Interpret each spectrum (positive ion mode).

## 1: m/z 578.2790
67.0545	14	C5H7+
73.0286	13	C3H5O2+
81.0701	17	C6H9+
87.0441	19	C4H7O2+
89.0597	63	C4H9O2+
91.0542	16	C7H7+
93.0699	16	C7H9+
95.0491	40	C6H7O+
105.0699	15	C8H9+
117.0697	26	C9H9+
119.0854	15	C9H11+
121.0650	21	C8H9O+
129.0698	14	C10H9+
131.0856	27	C10H11+
133.0860	32
135.0801	14	C9H11O+
140.0680	43
143.0855	60	C11H11+
147.0799	13	C10H11O+
157.1011	17	C12H13+
159.1166	45	C12H15+
183.1168	28	C14H15+
201.1273	100	C14H17O+
219.1393	13
235.0329	24	C7H9NO8+•
261.1485	41	C16H21O3+
321.1690	75	C18H25O5+
381.1901	15	C20H29O7+
Call: The ion is C26H44NO13+. Confidence 0.99. tR 288 s.

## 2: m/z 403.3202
81.0700	19	C6H9+
83.0856	16	C6H11+
93.0698	15	C7H9+
95.0854	32	C7H11+
107.0854	20	C8H11+
109.1011	18	C8H13+
111.0803	16	C7H11O+
119.0854	16	C9H11+
121.1011	19	C9H13+
129.0909	31	C7H13O2+
133.1010	16
135.1167	21	C10H15+
145.1011	35	C11H13+
147.1167	22	C11H15+
159.1168	29	C12H15+
161.1324	18	C12H17+
173.1324	14	C13H17+
187.1479	14	C14H19+
199.1479	15	C15H19+
213.1636	21	C16H21+
215.1795	16	C16H23+
227.1794	23	C17H23+
239.1794	18
241.1948	16	C18H25+
253.1948	33
349.2890	20	C26H37+ (loss of 3 H2O)
367.2992	19	C26H39O+ (loss of 2 H2O)
385.3101	100	C26H41O2+ (loss of H2O)
Call: The ion is C26H43O3+. Confidence 1.00. tR 289 s.

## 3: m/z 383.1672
55.0546	3
79.0543	43	C6H7+
81.0700	2
83.0104	6	C2H4NaO2+
93.0698	54	C7H9+
94.0731	2
95.0854	2
121.1011	98	C9H13+
122.1044	5
139.1116	3
181.1220	2
203.1039	3
263.1249	13	C13H20NaO4+
323.1461	73	C15H24NaO6+ (loss of C2H4O2)
324.1494	6
383.1672	100	C17H28NaO8+ precursor
Call: C17H28NaO8+; most likely C17H28O8 as [M+Na]+. No structure assigned. Confidence 0.94. tR 289 s.
Structure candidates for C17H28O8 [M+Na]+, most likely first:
- 4,6,8-triacetyloxynonan-2-yl acetate, CC(=O)OC(C)CC(CC(CC(C)OC(C)=O)OC(C)=O)OC(C)=O (6%)
- [(2R,3R,4R,5S)-3,4,5-triacetyloxynonan-2-yl] acetate, CCCCC(OC(C)=O)C(OC(C)=O)C(OC(C)=O)C(C)OC(C)=O (4%)
- other (90%)

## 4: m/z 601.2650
243.1124	7	C14H15N2O2+
255.1125	3
271.1434	5	C16H19N2O2+
285.1227	14	C16H17N2O3+
299.1382	100	C17H19N2O3+
300.1429	11
301.1173	3
301.1535	4	C17H21N2O3+
303.1329	12	C16H19N2O4+
Call: The ion is C33H37N4O7+. Confidence 0.95. tR 290 s.

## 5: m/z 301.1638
55.0547	10	C4H7+
67.0546	2
79.0544	70	C6H7+
80.0577	2
81.0700	4
89.0597	7	C4H9O2+
91.0541	3
93.0698	84	C7H9+
94.0732	4
95.0854	3
105.0699	3
121.1011	100	C9H13+
122.1043	5
133.0857	3
139.1116	3
239.1474	2
248.1529	3
255.1125	2
Call: C15H25O6+; most likely C15H24O6 as [M+H]+. No structure assigned. Confidence 0.90. tR 290 s.

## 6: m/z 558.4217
57.0339	7	C3H5O+
59.0496	100	C3H7O+
89.0597	2
115.0753	4
117.0909	37	C6H13O2+
175.1328	13	C9H19O3+
233.1747	3
447.3472	3
Call: PPG (9), CC(O)COC(C)COC(C)COC(C)COC(C)COC(C)COC(C)COC(C)COC(C)CO; C27H56O10, [M+NH4]+. No standard was run. Confidence 0.97. tR 291 s.
Structure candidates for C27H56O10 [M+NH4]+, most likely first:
- PPG (9), CC(O)COC(C)COC(C)COC(C)COC(C)COC(C)COC(C)COC(C)COC(C)CO (97%)
- other (3%)

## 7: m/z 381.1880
79.0543	5	C6H7+
81.0700	5	C6H9+
93.0699	8	C7H9+
95.0854	4	C7H11+
97.0648	2
105.0698	11	C8H9+
107.0854	2
109.1011	5	C8H13+
119.0854	9	C9H11+
121.1011	37	C9H13+
122.1043	2
123.0804	2
133.1011	12
135.1166	4	C10H15+
161.1324	42	C12H17+
162.1359	3
179.1430	7	C12H19O+
201.1248	7	C12H18NaO+
239.1640	3
261.1457	19	C14H22NaO3+
321.1668	84	C16H26NaO5+ (loss of C2H4O2)
322.1703	7
381.1881	100	C18H30NaO7+ precursor
Call: C18H30NaO7+; most likely C18H30O7 as [M+Na]+. No structure assigned. Confidence 0.99. tR 292 s.

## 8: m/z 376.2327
67.0545	3
71.0494	2
79.0543	8	C6H7+
81.0700	10	C6H9+
91.0541	2
93.0699	13	C7H9+
95.0855	7	C7H11+
97.0648	3
105.0699	20	C8H9+
107.0855	6	C8H11+
109.1011	8	C8H13+
119.0855	15	C9H11+
121.1011	62	C9H13+
122.1043	3
123.0803	5	C8H11O+
125.0960	8	C8H13O+
133.1011	24
135.1167	8	C10H15+
137.1324	3
161.1324	100	C12H17+
162.1358	7
179.1429	25	C12H19O+
183.1014	5	C10H15O3+
197.1532	2
239.1640	33	C14H23O3+
240.1675	3
299.1845	12	C16H27O5+ (loss of C2H7NO2)
Call: C18H34NO7+; most likely C18H30O7 as [M+NH4]+. No structure assigned. Confidence 1.00. tR 292 s.

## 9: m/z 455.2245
67.0545	10	C5H7+
79.0543	9	C6H7+
81.0700	18	C6H9+
91.0542	8	C7H7+
93.0699	25	C7H9+
95.0855	18	C7H11+
105.0698	11	C8H9+
107.0855	13	C8H11+
109.1011	12	C8H13+
111.0804	16	C7H11O+
119.0854	19	C9H11+
121.1012	11	C9H13+
133.1009	15
135.1168	8	C10H15+
147.1168	10	C11H15+
171.1015	8	C9H15O3+
175.1482	11	C13H19+
275.1612	17	C15H24NaO3+
335.1824	29	C17H28NaO5+
353.2478	10
365.2829	12
371.2580	28
372.2614	13
383.2934	14
395.2043	49	C19H32NaO7+ (loss of C2H4O2)
401.3042	12
445.2264	13
455.2247	100	C21H36NaO9+ precursor
Call: C21H36NaO9+; most likely C21H36O9 as [M+Na]+. No structure assigned. Confidence 0.94. tR 292 s.

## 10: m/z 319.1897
55.0547	3
81.0700	4
91.0542	3
93.0698	6	C7H9+
95.0855	3
97.1011	4	C7H13+
107.0854	4
109.1011	4
121.1011	7	C9H13+
125.0959	6	C8H13O+
137.0959	5	C9H13O+
147.1169	3
149.0961	12	C10H13O+
165.0910	100	C10H13O2+
166.0949	3
177.0910	9	C11H13O2+
189.0908	8	C12H13O2+
191.1068	4	C12H15O2+
199.1113	3
203.1065	24	C13H15O2+
205.1225	5	C13H17O2+
255.1741	5	C18H23O+ (loss of CH2O2 + H2O)
259.1304	3
273.1483	4	C17H21O3+ (loss of C2H6O)
273.1845	4
283.1686	22	C19H23O2+ (loss of 2 H2O)
301.1793	24	C19H25O3+ (loss of H2O)
319.1898	7	C19H27O4+ precursor
Call: The ion is C19H27O4+. Confidence 1.00. tR 294 s.

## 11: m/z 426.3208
81.0700	3	C6H9+
95.0855	3	C7H11+
105.0698	3	C8H9+
107.0854	4	C8H11+
119.0854	3	C9H11+
133.1011	3
145.1011	5	C11H13+
147.1168	5	C11H15+
159.1167	6	C12H15+
161.1325	3	C12H17+
185.1322	2	C14H17+
199.1480	5	C15H19+
209.1327	4	C16H17+
213.1637	8	C16H21+
227.1434	4	C16H19O+
227.1790	4	C17H23+
241.1950	3
245.1534	7
247.1692	3
259.1690	2
261.1846	3
273.1842	2
319.2416	6
337.2520	7	C24H33O+ (loss of H11NO4)
355.2632	100	C24H35O2+ (loss of H9NO3)
356.2665	13
373.2736	31	C24H37O3+ (loss of 2 H2O + NH3)
374.2771	4
Call: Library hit: cholic acid; C24H40O5; [M+NH4]+; CC(CCC(=O)O)C1CCC2C3C(O)CC4CC(O)CCC4(C)C3CC(O)C12C. A positional isomer or stereoisomer could give the same spectrum. tR 294 s.

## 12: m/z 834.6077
159.1168	3
213.1638	4
227.1435	2
245.1535	4	C16H21O2+
319.2413	4	C24H31+
337.2520	6	C24H33O+
355.2632	100	C24H35O2+
356.2665	8
373.2738	59	C24H37O3+
374.2769	5
391.2841	3
426.3214	11	C24H44NO5+
Call: The ion is C48H84NO10+. Confidence 0.95. tR 295 s.

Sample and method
Sample origin: Homo sapiens
MS platform: Q Exactive
Study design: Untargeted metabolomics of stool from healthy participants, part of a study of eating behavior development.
Material: stool
Extract: ethanol-water (9:1)
Clinical group: healthy
Method: C18 RP-UHPLC, Q Exactive, positive mode
Project: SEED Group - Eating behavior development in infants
